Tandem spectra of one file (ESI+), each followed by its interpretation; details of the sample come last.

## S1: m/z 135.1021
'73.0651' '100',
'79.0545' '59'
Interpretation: Likely formula C6H14O3 ([M+H]+, ion C6H15O3+). Likely class: Organooxygen compounds. RT 95 s. CE 30.
Peak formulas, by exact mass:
  73.0651 = C4H9O+ loss of C2H6O2
Ranked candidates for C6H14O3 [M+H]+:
  2-(2-Ethoxyethoxy)ethanol, CCOCCOCCO: 0.14
  something else: 0.86

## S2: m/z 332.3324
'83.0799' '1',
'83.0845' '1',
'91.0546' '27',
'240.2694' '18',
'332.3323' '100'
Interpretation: [M]+ of C23H42N: Benzyl-dimethyl-tetradecylammonium, CCCCCCCCCCCCCC[N+](C)(C)Cc1ccccc1, or an isomer much like it. RT 97 s. CE 30.
Peak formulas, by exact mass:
  91.0546 = C7H7+
  240.2694 = C16H34N+ loss of C7H8
  332.3323 = C23H42N+ precursor
Ranked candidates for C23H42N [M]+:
  Benzyl-dimethyl-tetradecylammonium, CCCCCCCCCCCCCC[N+](C)(C)Cc1ccccc1: 0.97
  something else: 0.03

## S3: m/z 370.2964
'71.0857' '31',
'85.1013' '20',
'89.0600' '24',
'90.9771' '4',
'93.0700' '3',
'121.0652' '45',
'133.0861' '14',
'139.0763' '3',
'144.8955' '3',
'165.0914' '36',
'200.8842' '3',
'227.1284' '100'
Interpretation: Likely formula C21H36O4 ([M+NH4]+, ion C21H40NO4+). Likely class: Phenol ethers. RT 99 s. CE 30.
Peak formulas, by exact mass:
  71.0857 = C5H11+
  85.1013 = C6H13+
  121.0652 = C8H9O+
  165.0914 = C10H13O2+
  227.1284 = C12H19O4+
Ranked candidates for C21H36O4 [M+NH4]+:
  CCCCCCC(C)(C)c1ccc(OCCOCCOCCO)cc1: 0.29
  something else: 0.71

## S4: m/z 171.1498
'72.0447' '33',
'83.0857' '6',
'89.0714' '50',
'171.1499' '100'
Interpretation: Likely formula C9H18N2O ([M+H]+, ion C9H19N2O+). RT 103 s. CE 30.
Peak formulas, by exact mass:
  72.0447 = C3H6NO+ loss of C6H13N
  83.0857 = C6H11+ loss of C3H8N2O
  89.0714 = C3H9N2O+ loss of C6H10
  171.1499 = C9H19N2O+ precursor
Ranked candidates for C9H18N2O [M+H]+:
  3-Cyclohexyl-1,1-dimethylurea, CN(C)C(=O)NC1CCCCC1: 0.14
  something else: 0.86

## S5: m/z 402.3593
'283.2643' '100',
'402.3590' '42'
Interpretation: Composition C23H48NO4+; not identified further. RT 109 s. CE 30.
Peak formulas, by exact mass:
  283.2643 = C18H35O2+
  402.3590 = C23H48NO4+ precursor

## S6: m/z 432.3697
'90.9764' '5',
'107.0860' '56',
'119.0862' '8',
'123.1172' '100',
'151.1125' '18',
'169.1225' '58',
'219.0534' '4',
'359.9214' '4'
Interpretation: Formula only (level 4): ion C24H50NO5+; adduct uncertain. RT 138 s. CE 30.
Peak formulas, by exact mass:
  107.0860 = C8H11+
  119.0862 = C9H11+
  123.1172 = C9H15+
  151.1125 = C10H15O+
  169.1225 = C10H17O2+

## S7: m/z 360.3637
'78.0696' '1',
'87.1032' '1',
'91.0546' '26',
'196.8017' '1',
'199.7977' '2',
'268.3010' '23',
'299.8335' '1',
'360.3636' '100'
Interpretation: [M]+ of C25H46N: Cetalkonium, CCCCCCCCCCCCCCCC[N+](C)(C)Cc1ccccc1, or an isomer much like it. Likely class: Benzene and substituted derivatives. RT 140 s. CE 30.
Peak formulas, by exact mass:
  91.0546 = C7H7+
  268.3010 = C18H38N+ loss of C7H8
  360.3636 = C25H46N+ precursor
Ranked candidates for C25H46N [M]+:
  Cetalkonium, CCCCCCCCCCCCCCCC[N+](C)(C)Cc1ccccc1: 0.92
  something else: 0.08

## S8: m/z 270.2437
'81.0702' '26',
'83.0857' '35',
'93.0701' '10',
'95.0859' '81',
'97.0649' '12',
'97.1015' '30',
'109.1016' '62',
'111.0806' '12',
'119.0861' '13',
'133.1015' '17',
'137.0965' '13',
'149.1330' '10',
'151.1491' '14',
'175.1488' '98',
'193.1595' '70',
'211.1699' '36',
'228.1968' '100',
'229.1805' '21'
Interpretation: Composition C16H32NO2+; not identified further. RT 175 s. CE 30.
Peak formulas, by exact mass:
  81.0702 = C6H9+
  83.0857 = C6H11+
  93.0701 = C7H9+
  95.0859 = C7H11+
  97.0649 = C6H9O+
  97.1015 = C7H13+
  109.1016 = C8H13+
  111.0806 = C7H11O+
  119.0861 = C9H11+
  133.1015 = C10H13+
  137.0965 = C9H13O+
  151.1491 = C11H19+
  175.1488 = C13H19+ loss of C3H13NO2
  193.1595 = C13H21O+ loss of C3H11NO
  211.1699 = C13H23O2+ loss of C3H9N
  228.1968 = C13H26NO2+ loss of C3H6

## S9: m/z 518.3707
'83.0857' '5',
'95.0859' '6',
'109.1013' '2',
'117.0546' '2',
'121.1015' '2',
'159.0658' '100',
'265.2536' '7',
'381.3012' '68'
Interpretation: Composition C27H52NO8+; not identified further. RT 180 s. CE 30.
Peak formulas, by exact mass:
  83.0857 = C6H11+
  95.0859 = C7H11+
  159.0658 = C7H11O4+
  265.2536 = C18H33O+
  381.3012 = C23H41O4+

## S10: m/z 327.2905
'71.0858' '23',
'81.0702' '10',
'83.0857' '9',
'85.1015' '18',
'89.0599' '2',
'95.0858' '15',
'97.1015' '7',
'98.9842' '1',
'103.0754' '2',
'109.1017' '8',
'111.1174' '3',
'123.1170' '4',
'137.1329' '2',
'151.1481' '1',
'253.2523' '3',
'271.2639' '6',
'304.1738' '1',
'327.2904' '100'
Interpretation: Composition C20H39O3+; not identified further. Likely class: Glycerolipids. RT 184 s. CE 30.
Peak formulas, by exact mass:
  71.0858 = C5H11+
  81.0702 = C6H9+
  83.0857 = C6H11+
  85.1015 = C6H13+
  95.0858 = C7H11+
  97.1015 = C7H13+
  103.0754 = C5H11O2+
  109.1017 = C8H13+
  111.1174 = C8H15+
  123.1170 = C9H15+
  137.1329 = C10H17+
  271.2639 = C17H35O2+ loss of C3H4O
  327.2904 = C20H39O3+ precursor

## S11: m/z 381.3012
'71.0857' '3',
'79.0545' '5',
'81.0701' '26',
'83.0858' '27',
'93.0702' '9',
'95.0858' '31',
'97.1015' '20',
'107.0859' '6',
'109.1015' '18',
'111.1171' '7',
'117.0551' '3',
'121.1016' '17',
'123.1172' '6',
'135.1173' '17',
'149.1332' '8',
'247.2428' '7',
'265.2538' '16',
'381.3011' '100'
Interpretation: Composition C23H41O4+; not identified further. Likely class: Glycerolipids. RT 191 s. CE 30.
Peak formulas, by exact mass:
  71.0857 = C5H11+
  79.0545 = C6H7+
  81.0701 = C6H9+
  83.0858 = C6H11+
  93.0702 = C7H9+
  95.0858 = C7H11+
  97.1015 = C7H13+
  107.0859 = C8H11+
  109.1015 = C8H13+
  111.1171 = C8H15+
  117.0551 = C5H9O3+
  121.1016 = C9H13+
  123.1172 = C9H15+
  135.1173 = C10H15+
  149.1332 = C11H17+
  247.2428 = C18H31+
  265.2538 = C18H33O+
  381.3011 = C23H41O4+ precursor

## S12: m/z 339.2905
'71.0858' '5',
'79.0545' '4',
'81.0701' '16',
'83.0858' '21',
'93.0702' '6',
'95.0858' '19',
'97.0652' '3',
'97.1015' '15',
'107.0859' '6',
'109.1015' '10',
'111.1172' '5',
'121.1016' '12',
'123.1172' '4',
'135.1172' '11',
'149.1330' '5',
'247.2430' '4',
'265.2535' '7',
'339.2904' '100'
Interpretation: Composition C21H39O3+; not identified further. Likely class: Glycerolipids. May be an in-source fragment. RT 192 s. CE 30.
Peak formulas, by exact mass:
  71.0858 = C5H11+
  79.0545 = C6H7+
  81.0701 = C6H9+
  83.0858 = C6H11+
  93.0702 = C7H9+
  95.0858 = C7H11+
  97.0652 = C6H9O+
  97.1015 = C7H13+
  107.0859 = C8H11+
  109.1015 = C8H13+
  111.1172 = C8H15+
  121.1016 = C9H13+
  123.1172 = C9H15+
  135.1172 = C10H15+
  149.1330 = C11H17+
  247.2430 = C18H31+ loss of C3H8O3
  265.2535 = C18H33O+ loss of C3H6O2
  339.2904 = C21H39O3+ precursor

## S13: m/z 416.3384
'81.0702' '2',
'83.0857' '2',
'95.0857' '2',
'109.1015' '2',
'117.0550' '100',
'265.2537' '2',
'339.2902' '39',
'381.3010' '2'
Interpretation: Composition C23H46NO5+; not identified further. Likely class: Glycerolipids. RT 194 s. CE 30.
Peak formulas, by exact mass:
  117.0550 = C5H9O3+
  339.2902 = C21H39O3+ loss of C2H7NO2

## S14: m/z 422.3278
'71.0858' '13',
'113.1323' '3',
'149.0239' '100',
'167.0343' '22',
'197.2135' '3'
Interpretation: Likely formula C25H40O4 ([M+NH4]+, ion C25H44NO4+). Likely class: Benzene and substituted derivatives. RT 210 s. CE 30.
Peak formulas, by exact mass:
  71.0858 = C5H11+
  149.0239 = C8H5O3+
  167.0343 = C8H7O4+

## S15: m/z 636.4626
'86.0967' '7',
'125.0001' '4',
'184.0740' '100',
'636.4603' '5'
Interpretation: [M+H]+ of PC 25:0, C33H66NO8P (rule-based lipid annotation). RT 213 s. CE 30.
Peak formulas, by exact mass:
  86.0967 = C5H12N+
  184.0740 = C5H15NO4P+
  636.4603 = C33H67NO8P+ precursor

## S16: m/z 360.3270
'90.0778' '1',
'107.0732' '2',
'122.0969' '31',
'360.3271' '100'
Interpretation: Likely formula C24H41NO ([M+H]+, ion C24H42NO+). Likely class: Benzene and substituted derivatives. RT 213 s. CE 30.
Peak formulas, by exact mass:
  122.0969 = C8H12N+
  360.3271 = C24H42NO+ precursor
Ranked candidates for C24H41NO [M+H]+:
  N-(2,6-dimethylphenyl)hexadecanamide, CCCCCCCCCCCCCCCC(=O)Nc1c(C)cccc1C: 0.10
  N-(4-ethylphenyl)hexadecanamide, CCCCCCCCCCCCCCCC(=O)Nc1ccc(CC)cc1: 0.09
  something else: 0.81

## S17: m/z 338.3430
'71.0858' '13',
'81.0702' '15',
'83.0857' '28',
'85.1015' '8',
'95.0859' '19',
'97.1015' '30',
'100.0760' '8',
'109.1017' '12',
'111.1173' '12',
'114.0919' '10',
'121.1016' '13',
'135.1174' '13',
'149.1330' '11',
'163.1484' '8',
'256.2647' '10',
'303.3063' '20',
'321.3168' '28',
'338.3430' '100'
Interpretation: Likely formula C22H43NO ([M+H]+, ion C22H44NO+). RT 226 s. CE 30.
Peak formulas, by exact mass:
  71.0858 = C5H11+
  81.0702 = C6H9+
  83.0857 = C6H11+
  85.1015 = C6H13+
  95.0859 = C7H11+
  97.1015 = C7H13+
  100.0760 = C5H10NO+
  109.1017 = C8H13+
  111.1173 = C8H15+
  114.0919 = C6H12NO+
  121.1016 = C9H13+
  135.1174 = C10H15+
  149.1330 = C11H17+
  163.1484 = C12H19+
  256.2647 = C16H34NO+ loss of C6H10
  303.3063 = C22H39+ loss of H2O + NH3
  321.3168 = C22H41O+ loss of NH3
  338.3430 = C22H44NO+ precursor

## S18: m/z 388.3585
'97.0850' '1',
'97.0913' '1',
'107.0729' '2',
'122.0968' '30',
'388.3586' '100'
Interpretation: Likely formula C26H45NO ([M+H]+, ion C26H46NO+). RT 244 s. CE 30.
Peak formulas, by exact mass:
  122.0968 = C8H12N+
  388.3586 = C26H46NO+ precursor

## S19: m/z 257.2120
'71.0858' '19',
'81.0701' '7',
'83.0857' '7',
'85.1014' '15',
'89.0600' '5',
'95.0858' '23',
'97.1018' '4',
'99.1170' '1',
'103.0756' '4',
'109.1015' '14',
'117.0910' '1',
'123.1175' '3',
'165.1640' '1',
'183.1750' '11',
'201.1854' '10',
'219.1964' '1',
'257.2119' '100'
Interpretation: Composition C15H29O3+; not identified further. Likely class: Glycerolipids. RT 260 s. CE 30.
Peak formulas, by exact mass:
  71.0858 = C5H11+
  81.0701 = C6H9+
  83.0857 = C6H11+
  85.1014 = C6H13+
  95.0858 = C7H11+
  97.1018 = C7H13+
  103.0756 = C5H11O2+
  109.1015 = C8H13+
  117.0910 = C6H13O2+
  123.1175 = C9H15+
  183.1750 = C12H23O+ loss of C3H6O2
  201.1854 = C12H25O2+ loss of C3H4O
  257.2119 = C15H29O3+ precursor

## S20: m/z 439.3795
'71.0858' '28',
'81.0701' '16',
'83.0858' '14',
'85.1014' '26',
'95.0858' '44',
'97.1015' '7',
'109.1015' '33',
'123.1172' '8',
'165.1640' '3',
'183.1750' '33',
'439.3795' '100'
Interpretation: Composition C27H51O4+; not identified further. Likely class: Glycerolipids. RT 260 s. CE 30.
Peak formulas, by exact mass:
  71.0858 = C5H11+
  81.0701 = C6H9+
  83.0858 = C6H11+
  85.1014 = C6H13+
  95.0858 = C7H11+
  97.1015 = C7H13+
  109.1015 = C8H13+
  123.1172 = C9H15+
  165.1640 = C12H21+
  183.1750 = C12H23O+
  439.3795 = C27H51O4+ precursor

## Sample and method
Species: Homo sapiens
Instrument: Thermo Q Exactive Plus Orbitrap
Method: CSH, positive mode
Time: time point 1
Material: jejunum lumen supernatant
Sample: factor: Time point 1
Dataset: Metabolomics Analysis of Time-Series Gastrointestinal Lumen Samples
